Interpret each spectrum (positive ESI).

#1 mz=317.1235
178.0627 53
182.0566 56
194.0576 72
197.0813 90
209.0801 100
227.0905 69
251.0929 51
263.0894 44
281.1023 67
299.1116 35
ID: Composition C14H21O8+; not identified further. Possibly formed in the source. Observed at 2.7 min.
Peaks: 178.0627 C10H10O3+•; 182.0566 C9H10O4+•; 194.0576 C10H10O4+•; 197.0813 C10H13O4+; 209.0801 C11H13O4+; 227.0905 C11H15O5+ (C3H6O3 lost); 251.0929 C13H15O5+ (CH6O3 lost); 281.1023 C14H17O6+ (2 H2O lost); 299.1116 C14H19O7+ (H2O lost)

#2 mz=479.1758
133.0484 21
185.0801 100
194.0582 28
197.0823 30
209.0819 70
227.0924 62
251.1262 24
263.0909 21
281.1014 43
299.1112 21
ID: C20H30O13, [M+H]+: Kelampayoside A or an isomer (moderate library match). COc1cc(OC2OC(COC3OCC(O)(CO)C3O)C(O)C(O)C2O)cc(OC)c1OC The isomer 2-[(3,4,5-trihydroxyoxan-2-yl)oxymethyl]-6-(3,4,5-trimethoxyphenoxy)oxane-3,4,5-triol (COc1cc(OC2OC(COC3OCC(O)C(O)C3O)C(O)C(O)C2O)cc(OC)c1OC) fits about as well. Observed at 2.7 min.
Peaks: 185.0801 C9H13O4+; 194.0582 C10H10O4+•; 209.0819 C11H13O4+; 227.0924 C11H15O5+; 263.0909 C14H15O5+; 281.1014 C14H17O6+; 299.1112 C14H19O7+

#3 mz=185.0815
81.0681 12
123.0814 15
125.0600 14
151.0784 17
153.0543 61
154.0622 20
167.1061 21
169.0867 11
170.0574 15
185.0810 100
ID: Composition C9H13O4+; not identified further. Possibly formed in the source. Observed at 2.7 min.
Peaks: 123.0814 C8H11O+ (CH2O3 lost); 125.0600 C7H9O2+ (C2H4O2 lost); 153.0543 C8H9O3+ (CH4O lost); 154.0622 C8H10O3+•; 170.0574 C8H10O4+•; 185.0810 C9H13O4+ precursor

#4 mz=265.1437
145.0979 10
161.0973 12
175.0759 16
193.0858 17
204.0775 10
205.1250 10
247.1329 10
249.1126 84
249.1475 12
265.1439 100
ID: Composition C15H21O4+; not identified further. Observed at 2.8 min.
Peaks: 175.0759 C11H11O2+ (C4H10O2 lost); 193.0858 C11H13O3+ (C4H8O lost); 204.0775 C12H12O3+•; 247.1329 C15H19O3+ (H2O lost); 249.1126 C14H17O4+ (CH4 lost); 265.1439 C15H21O4+ precursor

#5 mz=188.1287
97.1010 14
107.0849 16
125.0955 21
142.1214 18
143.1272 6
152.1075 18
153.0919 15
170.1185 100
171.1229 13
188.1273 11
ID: Ion C9H18NO3+, likely [M+H]+ of C9H17NO3; structure open. Observed at 2.9 min.
Candidates for C9H17NO3 [M+H]+, with the chance of each: 52% 9-amino-9-oxononanoic acid, NC(=O)CCCCCCCC(=O)O; 7% 8-amino-7-oxononanoic acid, CC(N)C(=O)CCCCCC(=O)O; 5% 8-amino-2-methyl-8-oxooctanoic acid, CC(CCCCCC(N)=O)C(=O)O; 36% not listed
Peaks: 97.1010 C7H13+ (C2H5NO3 lost); 107.0849 C8H11+ (CH7NO3 lost); 125.0955 C8H13O+ (CH5NO2 lost); 152.1075 C9H14NO+ (2 H2O lost); 153.0919 C9H13O2+ (H2O + NH3 lost); 170.1185 C9H16NO2+ (H2O lost); 188.1273 C9H18NO3+ precursor

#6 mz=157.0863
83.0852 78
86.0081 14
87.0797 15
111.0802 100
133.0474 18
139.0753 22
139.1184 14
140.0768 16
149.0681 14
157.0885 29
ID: Composition C8H13O3+; not identified further. Observed at 2.9 min.
Peaks: 83.0852 C6H11+ (C2H2O3 lost); 87.0797 C5H11O+ (C3H2O2 lost); 111.0802 C7H11O+ (CH2O2 lost); 139.0753 C8H11O2+ (H2O lost)

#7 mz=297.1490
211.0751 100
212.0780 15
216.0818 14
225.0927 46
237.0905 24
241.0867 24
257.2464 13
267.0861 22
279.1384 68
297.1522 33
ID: Composition C19H21O3+; not identified further. Observed at 3.0 min.
Peaks: 211.0751 C14H11O2+ (C5H10O lost); 237.0905 C16H13O2+ (C3H8O lost); 241.0867 C15H13O3+ (C4H8 lost); 279.1384 C19H19O2+ (H2O lost)

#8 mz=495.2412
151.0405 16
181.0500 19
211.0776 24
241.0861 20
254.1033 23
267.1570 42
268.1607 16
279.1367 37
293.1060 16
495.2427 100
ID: No confident match or formula. Observed at 3.0 min.

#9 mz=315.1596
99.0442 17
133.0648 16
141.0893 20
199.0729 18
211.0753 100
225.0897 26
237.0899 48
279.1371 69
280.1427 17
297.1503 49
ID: Composition C19H23O4+; not identified further. Observed at 3.1 min.
Peaks: 99.0442 C5H7O2+; 133.0648 C9H9O+; 211.0753 C14H11O2+; 225.0897 C15H13O2+ (C4H10O2 lost); 237.0899 C16H13O2+ (C3H10O2 lost); 279.1371 C19H19O2+ (2 H2O lost); 297.1503 C19H21O3+ (H2O lost)

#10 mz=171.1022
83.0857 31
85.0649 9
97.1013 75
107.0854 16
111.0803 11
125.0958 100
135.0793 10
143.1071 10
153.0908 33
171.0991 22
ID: Composition C9H15O3+; not identified further. Observed at 3.2 min.
Peaks: 83.0857 C6H11+ (C3H4O3 lost); 85.0649 C5H9O+ (C4H6O2 lost); 97.1013 C7H13+ (C2H2O3 lost); 107.0854 C8H11+ (CH2O2 + H2O lost); 111.0803 C7H11O+ (C2H4O2 lost); 125.0958 C8H13O+ (CH2O2 lost); 143.1071 C8H15O2+ (CO lost); 153.0908 C9H13O2+ (H2O lost)

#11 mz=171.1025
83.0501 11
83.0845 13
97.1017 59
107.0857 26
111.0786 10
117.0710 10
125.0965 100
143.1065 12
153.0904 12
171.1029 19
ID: Composition C9H15O3+; not identified further. Observed at 3.2 min.
Peaks: 83.0501 C5H7O+ (C4H8O2 lost); 83.0845 C6H11+ (C3H4O3 lost); 97.1017 C7H13+ (C2H2O3 lost); 107.0857 C8H11+ (CH2O2 + H2O lost); 125.0965 C8H13O+ (CH2O2 lost); 143.1065 C8H15O2+ (CO lost); 153.0904 C9H13O2+ (H2O lost); 171.1029 C9H15O3+ precursor

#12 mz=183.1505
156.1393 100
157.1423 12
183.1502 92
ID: Composition C10H19N2O+; not identified further. Observed at 3.4 min.
Peaks: 156.1393 C9H18NO+ (HCN lost); 183.1502 C10H19N2O+ precursor

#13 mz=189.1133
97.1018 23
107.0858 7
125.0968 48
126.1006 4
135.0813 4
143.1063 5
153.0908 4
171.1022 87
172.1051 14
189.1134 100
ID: Putatively Azelaic acid (C9H16O4, [M+H]+): O=C(O)CCCCCCCC(=O)O In shorthand, FA 9:1;O2. Observed at 3.4 min.
Peaks: 97.1018 C7H13+ (C2H4O4 lost); 107.0858 C8H11+ (CH6O4 lost); 125.0968 C8H13O+ (CH2O2 + H2O lost); 135.0813 C9H11O+ (3 H2O lost); 143.1063 C8H15O2+ (CH2O2 lost); 153.0908 C9H13O2+ (2 H2O lost); 171.1022 C9H15O3+ (H2O lost); 189.1134 C9H17O4+ precursor

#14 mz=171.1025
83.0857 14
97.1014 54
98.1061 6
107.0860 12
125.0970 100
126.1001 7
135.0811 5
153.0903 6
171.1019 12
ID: Composition C9H15O3+; not identified further. Observed at 3.4 min.
Peaks: 83.0857 C6H11+ (C3H4O3 lost); 97.1014 C7H13+ (C2H2O3 lost); 107.0860 C8H11+ (CH2O2 + H2O lost); 125.0970 C8H13O+ (CH2O2 lost); 135.0811 C9H11O+ (2 H2O lost); 153.0903 C9H13O2+ (H2O lost); 171.1019 C9H15O3+ precursor

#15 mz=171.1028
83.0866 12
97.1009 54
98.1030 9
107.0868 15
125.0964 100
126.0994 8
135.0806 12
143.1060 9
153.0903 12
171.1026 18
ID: Composition C9H15O3+; not identified further. May be an in-source fragment of scan 13. Observed at 3.4 min.
Peaks: 83.0866 C6H11+ (C3H4O3 lost); 97.1009 C7H13+ (C2H2O3 lost); 125.0964 C8H13O+ (CH2O2 lost); 135.0806 C9H11O+ (2 H2O lost); 143.1060 C8H15O2+ (CO lost); 153.0903 C9H13O2+ (H2O lost); 171.1026 C9H15O3+ precursor

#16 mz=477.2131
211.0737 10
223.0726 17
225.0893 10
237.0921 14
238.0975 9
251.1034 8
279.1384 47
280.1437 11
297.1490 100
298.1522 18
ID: Ion C25H33O9+, likely [M+H]+ of C25H32O9; structure open. Observed at 3.5 min.
Peaks: 237.0921 C16H13O2+; 279.1384 C19H19O2+; 297.1490 C19H21O3+

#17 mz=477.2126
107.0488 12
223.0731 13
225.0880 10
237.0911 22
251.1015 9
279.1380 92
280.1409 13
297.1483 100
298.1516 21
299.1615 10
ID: Ion C25H33O9+, likely [M+H]+ of C25H32O9; structure open. Observed at 3.5 min.
Peaks: 107.0488 C7H7O+; 237.0911 C16H13O2+; 279.1380 C19H19O2+; 297.1483 C19H21O3+

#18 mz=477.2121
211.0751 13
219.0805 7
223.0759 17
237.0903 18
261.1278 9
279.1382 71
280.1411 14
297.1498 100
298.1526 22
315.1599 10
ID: Ion C25H33O9+, likely [M+H]+ of C25H32O9; structure open. Observed at 3.6 min.
Peaks: 211.0751 C14H11O2+; 219.0805 C16H11O+; 223.0759 C15H11O2+; 237.0903 C16H13O2+; 261.1278 C19H17O+; 279.1382 C19H19O2+; 297.1498 C19H21O3+; 315.1599 C19H23O4+

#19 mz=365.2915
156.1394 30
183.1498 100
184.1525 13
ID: Composition C20H37N4O2+; not identified further. Observed at 3.6 min.
Peaks: 156.1394 C9H18NO+; 183.1498 C10H19N2O+

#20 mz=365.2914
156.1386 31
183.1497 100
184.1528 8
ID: Composition C20H37N4O2+; not identified further. Observed at 3.6 min.
Peaks: 156.1386 C9H18NO+; 183.1497 C10H19N2O+

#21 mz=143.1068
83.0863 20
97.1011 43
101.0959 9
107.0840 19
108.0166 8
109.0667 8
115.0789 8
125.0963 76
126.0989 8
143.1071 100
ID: Ion C8H15O2+, likely [M+H]+ of C8H14O2; structure open. Observed at 3.6 min.
Candidates for C8H14O2 [M+H]+, with the chance of each: 21% CCCC1CCCC(=O)O1; 12% gamma-Octanolactone, CCCCC1CCC(=O)O1; 67% not listed
Peaks: 83.0863 C6H11+ (C2H4O2 lost); 97.1011 C7H13+ (CH2O2 lost); 101.0959 C6H13O+ (C2H2O lost); 125.0963 C8H13O+ (H2O lost); 143.1071 C8H15O2+ precursor

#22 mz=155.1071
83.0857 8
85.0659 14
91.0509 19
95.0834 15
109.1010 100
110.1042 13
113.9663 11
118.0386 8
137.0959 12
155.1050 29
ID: Composition C9H15O2+; not identified further. Observed at 3.6 min.
Peaks: 83.0857 C6H11+ (C3H4O2 lost); 109.1010 C8H13+ (CH2O2 lost); 137.0959 C9H13O+ (H2O lost); 155.1050 C9H15O2+ precursor

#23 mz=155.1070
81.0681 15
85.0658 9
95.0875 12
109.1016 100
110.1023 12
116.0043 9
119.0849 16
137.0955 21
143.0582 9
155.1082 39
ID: Composition C9H15O2+; not identified further. Observed at 3.7 min.
Candidates for C9H14O2 [M+H]+, with the chance of each: 7% (2-Hydroxymethyl-cyclohexyl)-acetic acid lactone, O=C1CC2CCCCC2CO1; 5% Boschnialactone, CC1CCC2CC(=O)OCC12; 3% 7-methyl-octahydrocyclopenta[c]pyran-1-one, CC1CCC2CCOC(=O)C12; 85% not listed
Peaks: 85.0658 C5H9O+ (C4H6O lost); 109.1016 C8H13+ (CH2O2 lost); 119.0849 C9H11+ (2 H2O lost); 137.0955 C9H13O+ (H2O lost); 155.1082 C9H15O2+ precursor

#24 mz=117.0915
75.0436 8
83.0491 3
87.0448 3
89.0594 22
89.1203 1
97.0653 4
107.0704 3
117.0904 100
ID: Ion C6H13O2+, likely [M+H]+ of C6H12O2; structure open. Likely class: Fatty Acyls. Observed at 3.7 min.
Candidates for C6H12O2 [M+H]+, with the chance of each: 37% hexanoate, CCCCCC(=O)O; 7% 4-Methylvaleric acid, CC(C)CCC(=O)O; 4% 2-Methylvaleric Acid, CCCC(C)C(=O)O; 3% 2,2-dimethylbutyric acid, CCC(C)(C)C(=O)O; 3% 2-ethylbutyric acid, CCC(CC)C(=O)O; 46% not listed
Peaks: 75.0436 C3H7O2+ (C3H6 lost); 83.0491 C5H7O+ (CH6O lost); 87.0448 C4H7O2+ (C2H6 lost); 89.0594 C4H9O2+ (C2H4 lost); 117.0904 C6H13O2+ precursor

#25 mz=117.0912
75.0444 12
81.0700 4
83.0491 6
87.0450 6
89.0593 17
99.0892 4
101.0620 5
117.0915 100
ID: Ion C6H13O2+, likely [M+H]+ of C6H12O2; structure open. Likely class: Fatty Acyls. Observed at 3.8 min.
Candidates for C6H12O2 [M+H]+, with the chance of each: 37% hexanoate, CCCCCC(=O)O; 7% 4-Methylvaleric acid, CC(C)CCC(=O)O; 4% 2-Methylvaleric Acid, CCCC(C)C(=O)O; 3% 2,2-dimethylbutyric acid, CCC(C)(C)C(=O)O; 3% 2-ethylbutyric acid, CCC(CC)C(=O)O; 46% not listed
Peaks: 75.0444 C3H7O2+ (C3H6 lost); 81.0700 C6H9+ (2 H2O lost); 83.0491 C5H7O+ (CH6O lost); 87.0450 C4H7O2+ (C2H6 lost); 89.0593 C4H9O2+ (C2H4 lost); 117.0915 C6H13O2+ precursor

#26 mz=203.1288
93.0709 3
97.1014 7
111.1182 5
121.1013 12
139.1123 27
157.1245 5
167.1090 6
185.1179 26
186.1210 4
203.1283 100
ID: Ion C10H19O4+, likely [M+H]+ of C10H18O4; structure open. Observed at 3.8 min.
Candidates for C10H18O4 [M+H]+, with the chance of each: 48% Sebacic acid, O=C(O)CCCCCCCCC(=O)O; 52% not listed
Peaks: 93.0709 C7H9+; 97.1014 C7H13+; 121.1013 C9H13+ (CH6O4 lost); 139.1123 C9H15O+ (CH2O2 + H2O lost); 185.1179 C10H17O3+ (H2O lost); 203.1283 C10H19O4+ precursor

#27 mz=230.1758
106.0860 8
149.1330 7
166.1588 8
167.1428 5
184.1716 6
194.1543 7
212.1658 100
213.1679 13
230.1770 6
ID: Ion C12H24NO3+, likely [M+H]+ of C12H23NO3; structure open. Observed at 4.0 min.
Candidates for C12H23NO3 [M+H]+, with the chance of each: 21% 12-amino-12-oxododecanoic acid, NC(=O)CCCCCCCCCCC(=O)O (in silico); 79% not listed
Peaks: 106.0860 C4H12NO2+; 149.1330 C11H17+ (CH7NO3 lost); 166.1588 C11H20N+ (CH2O2 + H2O lost); 167.1428 C11H19O+ (CH5NO2 lost); 194.1543 C12H20NO+ (2 H2O lost); 212.1658 C12H22NO2+ (H2O lost); 230.1770 C12H24NO3+ precursor

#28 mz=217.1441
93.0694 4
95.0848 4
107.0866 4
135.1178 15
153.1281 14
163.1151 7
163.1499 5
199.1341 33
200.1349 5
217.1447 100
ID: Composition C11H21O4+; not identified further. Observed at 4.1 min.
Candidates for C11H20O4 [M+H]+, with the chance of each: 32% Undecanedioic acid, O=C(O)CCCCCCCCCC(=O)O; 68% not listed
Peaks: 93.0694 C7H9+; 95.0848 C7H11+; 135.1178 C10H15+ (CH6O4 lost); 153.1281 C10H17O+ (CH2O2 + H2O lost); 199.1341 C11H19O3+ (H2O lost); 217.1447 C11H21O4+ precursor

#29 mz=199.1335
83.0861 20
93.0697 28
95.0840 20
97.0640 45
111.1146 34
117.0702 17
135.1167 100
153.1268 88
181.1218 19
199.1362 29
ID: Composition C11H19O3+; not identified further. Observed at 4.2 min.
Candidates for C11H20O4 [M+H-H2O]+, with the chance of each: 30% Undecanedioic acid, O=C(O)CCCCCCCCCC(=O)O; 70% not listed
Peaks: 83.0861 C6H11+; 93.0697 C7H9+; 97.0640 C6H9O+; 117.0702 C9H9+ (C2H10O3 lost); 135.1167 C10H15+ (CH2O2 + H2O lost); 153.1268 C10H17O+ (CH2O2 lost); 181.1218 C11H17O2+ (H2O lost)

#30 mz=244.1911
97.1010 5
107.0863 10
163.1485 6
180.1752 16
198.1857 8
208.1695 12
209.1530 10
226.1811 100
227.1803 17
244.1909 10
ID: Composition C13H26NO3+; not identified further. Likely class: Fatty Acyls. Observed at 4.3 min.
Peaks: 97.1010 C7H13+; 107.0863 C8H11+; 163.1485 C12H19+ (CH7NO3 lost); 180.1752 C12H22N+ (CH2O2 + H2O lost); 198.1857 C12H24NO+ (CH2O2 lost); 208.1695 C13H22NO+ (2 H2O lost); 209.1530 C13H21O2+ (H2O + NH3 lost); 226.1811 C13H24NO2+ (H2O lost); 244.1909 C13H26NO3+ precursor

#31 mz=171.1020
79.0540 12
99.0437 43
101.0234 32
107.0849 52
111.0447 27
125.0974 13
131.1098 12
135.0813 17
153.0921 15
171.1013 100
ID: Composition C9H15O3+; not identified further. Observed at 4.4 min.
Peaks: 79.0540 C6H7+ (C3H8O3 lost); 99.0437 C5H7O2+ (C4H8O lost); 101.0234 C4H5O3+ (C5H10 lost); 107.0849 C8H11+ (CH2O2 + H2O lost); 111.0447 C6H7O2+ (C3H8O lost); 135.0813 C9H11O+ (2 H2O lost); 153.0921 C9H13O2+ (H2O lost); 171.1013 C9H15O3+ precursor

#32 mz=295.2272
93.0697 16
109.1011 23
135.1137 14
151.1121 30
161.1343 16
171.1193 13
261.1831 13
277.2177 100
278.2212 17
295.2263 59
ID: Composition C18H31O3+; not identified further. Observed at 4.5 min.
Peaks: 93.0697 C7H9+; 109.1011 C8H13+; 151.1121 C10H15O+; 277.2177 C18H29O2+ (H2O lost); 295.2263 C18H31O3+ precursor

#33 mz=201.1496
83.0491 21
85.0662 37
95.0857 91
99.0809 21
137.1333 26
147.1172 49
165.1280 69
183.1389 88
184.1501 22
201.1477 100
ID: Composition C11H21O3+; not identified further. Observed at 4.6 min.
Peaks: 83.0491 C5H7O+; 95.0857 C7H11+; 99.0809 C6H11O+; 137.1333 C10H17+ (CH2O2 + H2O lost); 147.1172 C11H15+ (3 H2O lost); 165.1280 C11H17O+ (2 H2O lost); 183.1389 C11H19O2+ (H2O lost); 201.1477 C11H21O3+ precursor

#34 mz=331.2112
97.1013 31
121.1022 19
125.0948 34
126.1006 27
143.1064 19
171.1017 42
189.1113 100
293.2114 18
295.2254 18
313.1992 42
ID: Composition C17H31O6+; not identified further. Observed at 5.0 min.
Peaks: 97.1013 C7H13+; 121.1022 C9H13+; 143.1064 C8H15O2+; 171.1017 C9H15O3+; 189.1113 C9H17O4+; 313.1992 C17H29O5+ (H2O lost)

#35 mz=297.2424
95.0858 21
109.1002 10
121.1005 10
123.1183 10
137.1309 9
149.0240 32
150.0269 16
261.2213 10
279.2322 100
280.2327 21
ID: Composition C18H33O3+; not identified further. Observed at 5.1 min.
Peaks: 95.0858 C7H11+; 109.1002 C8H13+; 121.1005 C9H13+; 261.2213 C18H29O+ (2 H2O lost); 279.2322 C18H31O2+ (H2O lost)

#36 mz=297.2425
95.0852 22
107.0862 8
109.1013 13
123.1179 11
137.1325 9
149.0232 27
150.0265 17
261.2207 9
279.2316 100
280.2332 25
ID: Composition C18H33O3+; not identified further. Observed at 5.1 min.
Peaks: 95.0852 C7H11+; 107.0862 C8H11+; 109.1013 C8H13+; 137.1325 C10H17+; 261.2207 C18H29O+ (2 H2O lost); 279.2316 C18H31O2+ (H2O lost)

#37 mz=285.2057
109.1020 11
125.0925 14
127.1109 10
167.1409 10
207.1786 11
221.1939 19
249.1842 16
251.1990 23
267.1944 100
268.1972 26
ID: Composition C16H29O4+; not identified further. Observed at 5.1 min.
Peaks: 109.1020 C8H13+; 127.1109 C8H15O+; 249.1842 C16H25O2+ (2 H2O lost); 267.1944 C16H27O3+ (H2O lost)

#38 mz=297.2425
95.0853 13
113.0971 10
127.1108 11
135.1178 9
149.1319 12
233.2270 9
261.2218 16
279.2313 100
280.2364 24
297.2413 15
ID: Composition C18H33O3+; not identified further. Observed at 5.2 min.
Peaks: 95.0853 C7H11+; 113.0971 C7H13O+; 127.1108 C8H15O+; 135.1178 C10H15+; 149.1319 C11H17+; 233.2270 C17H29+ (CH2O2 + H2O lost); 261.2218 C18H29O+ (2 H2O lost); 279.2313 C18H31O2+ (H2O lost); 297.2413 C18H33O3+ precursor

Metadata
Listed for the study as a whole: Homo sapiens, environmental samples
MS platform: maXis
Preparation in this study: Swab samples extracted and analysed by LC-MS/MS on a maXis QTOF instrument; samples run in 96-well plates.
Material: house wall surface
Project: Amazon skin and environmental samples
Tags: Amazon, skin, environment
Accession: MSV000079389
